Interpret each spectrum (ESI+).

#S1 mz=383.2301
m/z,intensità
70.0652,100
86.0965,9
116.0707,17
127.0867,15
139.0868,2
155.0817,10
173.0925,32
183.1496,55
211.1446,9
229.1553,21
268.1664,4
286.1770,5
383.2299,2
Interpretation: Assigned ions: 183.1496 C10H19N2O+, 70.0652 C4H8N+. Ion C18H31N4O5+, likely [M+H]+ of C18H30N4O5; structure open. Class: Polypeptides. Confidence 0.97. Observed at 3.2 min.
Possible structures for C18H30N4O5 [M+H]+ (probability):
- CCC(C)C(NC(=O)C1CCCN1)C(=O)NCC(=O)N1CCCC1C(=O)O (in silico): 0.07
- CC(C)CC(NC(=O)C1CCCN1)C(=O)NCC(=O)N1CCCC1C(=O)O (in silico): 0.06
- other: 0.87

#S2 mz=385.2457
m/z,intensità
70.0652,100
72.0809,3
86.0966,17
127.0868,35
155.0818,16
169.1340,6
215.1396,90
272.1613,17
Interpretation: Fragments: 215.1396 C10H19N2O3+, 127.0868 C6H11N2O+, 70.0652 C4H8N+. Ion C18H33N4O5+, likely [M+H]+ of C18H32N4O5; structure open. Class: Polypeptides. Confidence 0.99. Observed at 3.2 min.
Possible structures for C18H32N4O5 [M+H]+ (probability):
- CC(C)CC(N)C(=O)NCC(=O)N1CCCC1C(=O)NC(C(=O)O)C(C)C (in silico): 0.11
- CCC(C)C(N)C(=O)NCC(=O)N1CCCC1C(=O)NC(C(=O)O)C(C)C (in silico): 0.09
- other: 0.80

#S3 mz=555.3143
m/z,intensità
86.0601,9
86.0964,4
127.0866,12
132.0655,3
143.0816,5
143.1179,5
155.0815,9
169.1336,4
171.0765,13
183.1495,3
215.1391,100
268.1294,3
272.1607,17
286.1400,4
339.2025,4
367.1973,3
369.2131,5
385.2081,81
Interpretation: Ion C25H43N6O8+, likely [M+H]+ of C25H42N6O8; structure open. Confidence 0.98. Observed at 3.3 min.

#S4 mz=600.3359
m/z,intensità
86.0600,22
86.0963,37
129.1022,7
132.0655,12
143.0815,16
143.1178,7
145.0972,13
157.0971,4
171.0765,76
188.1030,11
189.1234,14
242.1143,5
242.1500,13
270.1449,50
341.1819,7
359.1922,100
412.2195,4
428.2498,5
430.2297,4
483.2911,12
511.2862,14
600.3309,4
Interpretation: Ion C26H46N7O9+, likely [M+H]+ of C26H45N7O9; structure open. Confidence 0.93. Observed at 3.3 min.

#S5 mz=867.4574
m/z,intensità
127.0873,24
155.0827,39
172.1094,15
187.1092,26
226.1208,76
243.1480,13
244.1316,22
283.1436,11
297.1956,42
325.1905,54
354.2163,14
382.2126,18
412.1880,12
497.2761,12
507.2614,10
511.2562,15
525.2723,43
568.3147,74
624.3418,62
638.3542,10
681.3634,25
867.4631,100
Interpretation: Unknown. Observed at 3.2 min.

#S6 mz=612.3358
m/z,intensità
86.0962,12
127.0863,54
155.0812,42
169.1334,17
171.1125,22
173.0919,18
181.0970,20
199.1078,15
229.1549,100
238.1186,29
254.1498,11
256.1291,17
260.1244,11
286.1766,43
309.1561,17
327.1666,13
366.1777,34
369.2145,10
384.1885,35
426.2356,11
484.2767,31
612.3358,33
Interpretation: Fragment formulas: 229.1549 C11H21N2O3+, 155.0812 C7H11N2O2+, 127.0863 C6H11N2O+. Ion C27H46N7O9+, likely [M+H]+ of C27H45N7O9; structure open. Class: Polypeptides. Confidence 0.92. Observed at 3.3 min.

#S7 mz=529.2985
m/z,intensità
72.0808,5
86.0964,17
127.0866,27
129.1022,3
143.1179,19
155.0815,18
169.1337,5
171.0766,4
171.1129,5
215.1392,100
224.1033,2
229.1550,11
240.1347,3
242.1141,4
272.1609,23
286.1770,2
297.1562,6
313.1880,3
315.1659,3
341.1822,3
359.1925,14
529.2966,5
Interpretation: Main product ions: 272.1609 C12H22N3O4+, 215.1392 C10H19N2O3+, 155.0815 C7H11N2O2+, 143.1179 C7H15N2O+, 127.0866 C6H11N2O+, 86.0964 C5H12N+. Ion C23H41N6O8+, likely [M+H]+ of C23H40N6O8; structure open. Class: Polypeptides. Confidence 0.99. Observed at 3.3 min.

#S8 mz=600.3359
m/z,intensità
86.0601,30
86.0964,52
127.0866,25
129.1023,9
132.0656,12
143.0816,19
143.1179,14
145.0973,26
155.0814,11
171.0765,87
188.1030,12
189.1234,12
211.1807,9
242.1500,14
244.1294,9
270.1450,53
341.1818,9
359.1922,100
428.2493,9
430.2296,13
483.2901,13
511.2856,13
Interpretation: Peaks explained: 359.1922 C15H27N4O6+, 270.1450 C12H20N3O4+, 171.0765 C7H11N2O3+. Ion C26H46N7O9+, likely [M+H]+ of C26H45N7O9; structure open. Confidence 0.91. Observed at 3.4 min.

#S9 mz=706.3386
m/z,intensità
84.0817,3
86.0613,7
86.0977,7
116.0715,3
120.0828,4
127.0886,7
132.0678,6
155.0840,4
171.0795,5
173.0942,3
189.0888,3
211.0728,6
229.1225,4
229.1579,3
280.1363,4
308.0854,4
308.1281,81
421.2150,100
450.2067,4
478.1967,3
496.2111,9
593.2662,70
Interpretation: Not annotated. Observed at 3.4 min.

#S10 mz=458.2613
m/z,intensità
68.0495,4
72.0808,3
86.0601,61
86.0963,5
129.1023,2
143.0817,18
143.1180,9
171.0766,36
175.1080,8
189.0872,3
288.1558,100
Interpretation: Main product ions: 288.1558 C12H22N3O5+, 171.0766 C7H11N2O3+, 143.0817 C6H11N2O2+, 86.0601 C4H8NO+. Ion C20H36N5O7+, likely [M+H]+ of C20H35N5O7; structure open. Class: Carboxylic acids and derivatives. Confidence 1.00. Observed at 3.4 min.

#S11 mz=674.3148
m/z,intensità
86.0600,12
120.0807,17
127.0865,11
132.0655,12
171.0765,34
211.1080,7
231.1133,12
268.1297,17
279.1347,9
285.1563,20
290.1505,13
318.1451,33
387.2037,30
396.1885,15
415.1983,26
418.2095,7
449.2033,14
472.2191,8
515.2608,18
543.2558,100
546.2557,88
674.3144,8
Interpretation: Ion C31H44N7O10+, likely [M+H]+ of C31H43N7O10; structure open. Class: Polypeptides. Confidence 0.96. Observed at 3.3 min.

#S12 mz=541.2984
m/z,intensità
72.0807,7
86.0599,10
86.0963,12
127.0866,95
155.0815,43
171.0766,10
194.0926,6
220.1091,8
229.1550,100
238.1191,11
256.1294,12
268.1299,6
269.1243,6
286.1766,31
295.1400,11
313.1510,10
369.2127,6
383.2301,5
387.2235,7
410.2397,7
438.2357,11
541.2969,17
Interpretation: Fragments: 286.1766 C13H24N3O4+, 229.1550 C11H21N2O3+, 155.0815 C7H11N2O2+, 127.0866 C6H11N2O+. Ion C24H41N6O8+, likely [M+H]+ of C24H40N6O8; structure open. Class: Polypeptides. Confidence 0.96. Observed at 3.4 min.

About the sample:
Organism or sample type: Burkholderia
MS platform: Orbitrap ID-X
Preparation in this study: Culture extracts made by butanol extraction, XAD resin adsorption or methanol pellet extraction; non-targeted LC-MS/MS on an Orbitrap ID-X.
Sample: medium: 2S4G; method: Orbitrap ID-X LC-MS/MS; extract: methanol pellet extraction
Study: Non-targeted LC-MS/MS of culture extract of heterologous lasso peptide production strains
